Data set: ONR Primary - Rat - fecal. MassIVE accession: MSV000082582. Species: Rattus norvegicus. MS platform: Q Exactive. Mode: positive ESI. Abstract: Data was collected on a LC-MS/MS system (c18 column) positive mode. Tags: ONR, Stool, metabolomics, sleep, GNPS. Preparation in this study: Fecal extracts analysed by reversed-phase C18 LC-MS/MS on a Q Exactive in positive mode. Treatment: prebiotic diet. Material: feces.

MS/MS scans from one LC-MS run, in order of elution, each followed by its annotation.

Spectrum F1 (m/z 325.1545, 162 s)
major, > 50 % at m/z 325.1540 [C19H21N2O3+ (precursor)].
moderate, 15–50 % at m/z 225.1022 [C14H13N2O+].
minor, ≤ 15 % at m/z 55.0547 [C4H7+], 59.0496, 83.0493 [C5H7O+], 101.0598 [C5H9O2+], 196.0992, 207.0912 [C14H11N2+], 226.1057.
Result: Formula C19H20N2O3 ([M+H]+), rings plus double bonds: 11. No structure assigned.

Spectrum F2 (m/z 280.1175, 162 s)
major, > 50 % at m/z 280.1177 [C14H18NO5+ (precursor)].
moderate, 15–50 % at m/z 234.1125 [C13H16NO3+ (loss of CH2O2)], 252.1228 [C13H18NO4+ (loss of CO)].
minor, ≤ 15 % at m/z 55.0547 [C4H7+], 83.0495 [C5H7O+], 84.0808 [C5H10N+], 84.1077, 86.0965 [C5H12N+], 91.0543 [C7H7+], 101.0598 [C5H9O2+], 106.0654 [C7H8N+], 120.0809 [C8H10N+], 134.0599 [C8H8NO+], 162.0551 [C9H8NO2+], 176.1062 [C11H14NO+], 177.1386, 180.0657 [C9H10NO3+], 188.1068 [C12H14NO+ (loss of C2H4O4)], 190.0846, 204.0439, 216.1030 [C13H14NO2+ (loss of CH2O2 + H2O)], 221.1282, 222.0794, 222.1125 [C12H16NO3+ (loss of C2H2O2)], 244.0970 [C14H14NO3+ (loss of 2 H2O)], 253.1258, 262.1072 [C14H16NO4+ (loss of H2O)], 263.0818.
Result: Ion formula C14H18NO5+; adduct and structure open. Estimated probability 0.98.

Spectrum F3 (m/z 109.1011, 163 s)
major, > 50 % at m/z 67.0546 [C5H7+ (loss of C3H6)], 87.0041, 109.1012 [C8H13+ (precursor)].
moderate, 15–50 % at m/z 81.0700 [C6H9+ (loss of C2H4)].
minor, ≤ 15 % at m/z 53.0390, 55.0548 [C4H7+ (loss of C4H6)], 65.0391, 69.0702, 72.9375, 77.9989, 79.0544, 81.0335, 86.0064, 96.0093, 107.0854.
Result: Ion formula C8H13+; adduct and structure open. Estimated probability 1.00.

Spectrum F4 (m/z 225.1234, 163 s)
major, > 50 % at m/z 164.1070 [C10H14NO+ (loss of CH3NO2)], 182.1176 [C10H16NO2+ (loss of HNCO)].
moderate, 15–50 % at m/z 190.0864 [C11H12NO2+ (loss of H2O + NH3)].
minor, ≤ 15 % at m/z 55.0548 [C4H7+], 82.0654 [C5H8N+], 83.0492, 101.0599 [C5H9O2+], 119.0857, 120.0807 [C8H10N+], 126.0549 [C6H8NO2+ (loss of C5H9NO)], 136.1120, 165.1104, 183.1207, 208.0970 [C11H14NO3+ (loss of NH3)], 225.1245 [C11H17N2O3+ (precursor)].
Result: Ion C11H17N2O3+, likely [M+H]+ of C11H16N2O3; structure open. Estimated probability 0.86.

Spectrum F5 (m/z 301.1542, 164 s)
major, > 50 % at m/z 212.1072 [C14H14NO+ (loss of C3H7NO2)], 255.1492 [C16H19N2O+ (loss of CH2O2)], 258.1122 [C15H16NO3+ (loss of C2H5N)], 301.1541 [C17H21N2O3+ (precursor)].
moderate, 15–50 % at m/z 108.0808 [C7H10N+], 112.0758 [C6H10NO+], 131.0490 [C9H7O+].
minor, ≤ 15 % at m/z 60.0892, 72.9608, 84.0809 [C5H10N+], 86.0963, 93.9592, 103.0544, 120.0811 [C8H10N+], 125.8939, 136.0757 [C8H10NO+], 174.0543 [C10H8NO2+], 184.1127, 190.1652, 202.0489, 207.7557, 213.1106, 217.9742, 227.1545 [C15H19N2+ (loss of C2H2O3)], 242.1399, 257.0938, 259.1170, 273.1240.
Result: Ion formula C17H21N2O3+; adduct and structure open. Likely class: Carboxylic acids and derivatives. Estimated probability 0.98.

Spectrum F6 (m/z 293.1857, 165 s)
major, > 50 % at m/z 144.1020 [C7H14NO2+].
moderate, 15–50 % at m/z 126.0914 [C7H12NO+], 293.1844 [C16H25N2O3+ (precursor)].
minor, ≤ 15 % at m/z 78.0234, 84.0811 [C5H10N+], 137.8663, 149.1447, 233.1277 [C13H17N2O2+ (loss of C3H8O)], 275.1768.
Result: Ion C16H25N2O3+, likely [M+H]+ of C16H24N2O3; structure open. Likely class: Carboxylic acids and derivatives. Estimated probability 0.89.

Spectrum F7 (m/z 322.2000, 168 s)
major, > 50 % at m/z 322.2011 [C18H28NO4+ (precursor)].
moderate, 15–50 % at m/z 101.0596 [C5H9O2+], 204.1386 [C13H18NO+], 222.1491 [C13H20NO2+], 223.1441.
minor, ≤ 15 % at m/z 55.0547 [C4H7+], 83.0491 [C5H7O+], 92.9277, 126.9929, 176.1434 [C12H18N+], 221.9742, 233.8254, 238.2251, 248.1734.
Result: Ion formula C18H28NO4+; adduct and structure open. Estimated probability 1.00.

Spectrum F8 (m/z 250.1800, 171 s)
major, > 50 % at m/z 150.1277 [C10H16N+], 250.1802 [C15H24NO2+ (precursor)].
moderate, 15–50 % at m/z 55.0548 [C4H7+], 101.0598 [C5H9O2+].
minor, ≤ 15 % at m/z 59.0497, 78.0363, 83.0491 [C5H7O+], 135.8480, 165.1032, 172.8778, 207.1126, 208.1158.
Result: Ion formula C15H24NO2+; adduct and structure open. Estimated probability 1.00.

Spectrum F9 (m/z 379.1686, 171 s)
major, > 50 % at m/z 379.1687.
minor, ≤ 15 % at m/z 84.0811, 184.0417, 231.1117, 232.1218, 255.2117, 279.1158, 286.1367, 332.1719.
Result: Unknown.

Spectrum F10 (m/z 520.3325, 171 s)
major, > 50 % at m/z 89.0598 [C4H9O2+], 133.0860 [C6H13O3+].
moderate, 15–50 % at m/z 177.1123 [C8H17O4+].
minor, ≤ 15 % at m/z 66.0743, 84.0435, 87.0442 [C4H7O2+], 123.0579, 139.0451, 142.8239, 345.1329, 376.8558.
Result: [M+NH4]+ of C22H46O12: undecaethylene glycol, OCCOCCOCCOCCOCCOCCOCCOCCOCCOCCOCCO. Likely class: Organooxygen compounds. Estimated probability 0.95.
Chance of each structure for C22H46O12 [M+NH4]+: undecaethylene glycol, OCCOCCOCCOCCOCCOCCOCCOCCOCCOCCOCCO: 0.95; not listed: 0.05

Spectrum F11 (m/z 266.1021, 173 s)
major, > 50 % at m/z 266.1020 [C13H16NO5+ (precursor)].
moderate, 15–50 % at m/z 238.1077 [C12H16NO4+ (loss of CO)].
minor, ≤ 15 % at m/z 51.0471, 55.0548 [C4H7+], 83.0489 [C5H7O+], 101.0598 [C5H9O2+], 110.0600 [C6H8NO+], 138.0553 [C7H8NO2+], 166.0499 [C8H8NO3+], 192.1017 [C11H14NO2+ (loss of C2H2O3)], 202.0863 [C12H12NO2+ (loss of CH2O2 + H2O)], 210.1119 [C11H16NO3+ (loss of C2O2)], 220.0955.
Result: Ion formula C13H16NO5+; adduct and structure open. Estimated probability 0.92.

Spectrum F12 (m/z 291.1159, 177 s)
major, > 50 % at m/z 144.0809 [C10H10N+], 170.0965 [C12H12N+], 243.1128 [C14H15N2O2+ (loss of CH4S)].
moderate, 15–50 % at m/z 130.0651 [C9H8N+], 146.0603 [C9H8NO+], 150.0549 [C8H8NO2+], 156.0809 [C11H10N+], 188.0707 [C11H10NO2+].
minor, ≤ 15 % at m/z 114.0549 [C5H8NO2+], 126.0915 [C7H12NO+], 138.8988, 145.0840, 182.0959 [C13H12N+], 218.1007 [C13H16NS+ (loss of C2H3NO2)], 275.1341, 291.1157 [C15H19N2O2S+ (precursor)].
Result: Ion C15H19N2O2S+, likely [M+H]+ of C15H18N2O2S; structure open. Estimated probability 0.92.
Chance of each structure for C15H18N2O2S [M+H]+: CSCCC1NC(C(=O)O)Cc2c1[nH]c1ccccc21 (in silico): 0.19; not listed: 0.81

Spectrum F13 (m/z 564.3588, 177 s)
major, > 50 % at m/z 89.0597 [C4H9O2+], 133.0861 [C6H13O3+].
moderate, 15–50 % at m/z 177.1124 [C8H17O4+].
minor, ≤ 15 % at m/z 87.0443 [C4H7O2+], 205.1947, 269.7086, 456.7891, 562.3228.
Result: [M+NH4]+ of C24H50O13: dodecaethylene glycol, OCCOCCOCCOCCOCCOCCOCCOCCOCCOCCOCCOCCO. Likely class: Organooxygen compounds. Estimated probability 0.96.
Chance of each structure for C24H50O13 [M+NH4]+: dodecaethylene glycol, OCCOCCOCCOCCOCCOCCOCCOCCOCCOCCOCCOCCO: 0.96; not listed: 0.04

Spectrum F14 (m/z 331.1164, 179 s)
major, > 50 % at m/z 149.0599 [C9H9O2+].
moderate, 15–50 % at m/z 123.0441 [C7H7O2+].
minor, ≤ 15 % at m/z 51.9464, 56.9684, 84.0808, 85.0652, 121.0649, 144.1017, 150.0628, 152.8663, 159.1159, 161.0604 [C10H9O2+], 165.0546 [C9H9O3+], 213.9535, 264.0495, 295.0952, 313.1088.
Result: Ion C18H19O6+, likely [M+H]+ of C18H18O6; structure open. Likely class: Furanoid lignans. Estimated probability 0.98.
Chance of each structure for C18H18O6 [M+H]+: 3,4-bis[(3,4-dihydroxyphenyl)methyl]oxolan-2-one, O=C1OCC(Cc2ccc(O)c(O)c2)C1Cc1ccc(O)c(O)c1: 0.13; O=C1OCC(Cc2cc(O)cc(O)c2)C1Cc1cc(O)cc(O)c1 (in silico): 0.06; not listed: 0.81

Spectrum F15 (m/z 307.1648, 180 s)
major, > 50 % at m/z 164.0706 [C9H10NO2+].
moderate, 15–50 % at m/z 136.0761 [C8H10NO+], 138.0915 [C8H12NO+], 152.0710 [C8H10NO2+], 182.0808 [C9H12NO3+].
minor, ≤ 15 % at m/z 61.0456, 84.0810 [C5H10N+], 124.0757, 126.0912 [C7H12NO+], 146.1239, 166.0748, 170.0818, 249.0205, 289.1527.
Result: Ion formula C16H23N2O4+; adduct and structure open. Estimated probability 0.99.

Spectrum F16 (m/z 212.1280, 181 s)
major, > 50 % at m/z 212.1280 [C11H18NO3+ (precursor)].
moderate, 15–50 % at m/z 110.0600 [C6H8NO+], 166.1226 [C10H16NO+ (loss of CH2O2)].
minor, ≤ 15 % at m/z 83.0858 [C6H11+], 86.0962 [C5H12N+], 95.0854 [C7H11+], 97.0525, 126.0920 [C7H12NO+ (loss of C4H6O2)], 138.1274 [C9H16N+ (loss of C2H2O3)], 178.1175.
Result: Ion C11H18NO3+, likely [M+H]+ of C11H17NO3; structure open. Likely class: Carboxylic acids and derivatives. Estimated probability 0.83.
Chance of each structure for C11H17NO3 [M+H]+: 4-methyl-2-(pent-4-ynoylamino)pentanoic acid, C#CCCC(=O)NC(CC(C)C)C(=O)O: 0.41; not listed: 0.59

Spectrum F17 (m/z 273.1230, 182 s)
major, > 50 % at m/z 84.0809 [C5H10N+], 273.1236 [C15H17N2O3+ (precursor)].
moderate, 15–50 % at m/z 148.0760 [C9H10NO+], 162.0552 [C9H8NO2+].
minor, ≤ 15 % at m/z 80.9577, 109.0532, 232.9267.
Result: Ion formula C15H17N2O3+; adduct and structure open. Estimated probability 0.97.
Chance of each structure for C15H16N2O3 [M+H]+: N-(2-oxochromen-6-yl)piperidine-2-carboxamide, O=C(Nc1ccc2oc(=O)ccc2c1)C1CCCCN1: 0.10; not listed: 0.90

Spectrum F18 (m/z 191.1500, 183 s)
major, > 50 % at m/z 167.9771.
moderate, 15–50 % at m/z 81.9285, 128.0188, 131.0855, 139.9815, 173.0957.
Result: Not annotated.

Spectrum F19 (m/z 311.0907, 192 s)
major, > 50 % at m/z 247.0754 [C17H11O2+ (loss of CH2O2 + H2O)], 311.0911 [C18H15O5+ (precursor)].
moderate, 15–50 % at m/z 107.0492 [C7H7O+], 265.0851 [C17H13O3+ (loss of CH2O2)].
minor, ≤ 15 % at m/z 54.0248, 84.0811, 84.8656, 123.0441, 145.0647 [C10H9O+], 147.0446, 210.0683, 211.0750, 219.0820, 221.0965 [C16H13O+ (loss of C2H2O4)], 231.0800, 237.0911 [C16H13O2+ (loss of C2H2O3)], 248.0794, 249.0917 [C17H13O2+ (loss of CH2O3)], 293.0807 [C18H13O4+ (loss of H2O)].
Result: Ion C18H15O5+, likely [M+H]+ of C18H14O5; structure open. Estimated probability 0.97.

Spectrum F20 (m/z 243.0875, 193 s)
major, > 50 % at m/z 243.0876 [C12H11N4O2+ (precursor)].
moderate, 15–50 % at m/z 172.0868 [C10H10N3+ (loss of C2HNO2)], 216.0770 [C11H10N3O2+ (loss of HCN)].
minor, ≤ 15 % at m/z 173.0902, 190.0971, 190.9751, 197.0119, 198.0662 [C11H8N3O+ (loss of CH3NO)], 200.0819 [C11H10N3O+ (loss of HNCO)], 218.0920.
Result: [M+H]+, C12H10N4O2, Oc1nc(O)c2nc3cc(C)c(C)cc3nc2n1, lumichrome [level 2]. Belongs to Organoheterocyclic compounds / Pteridines and derivatives.
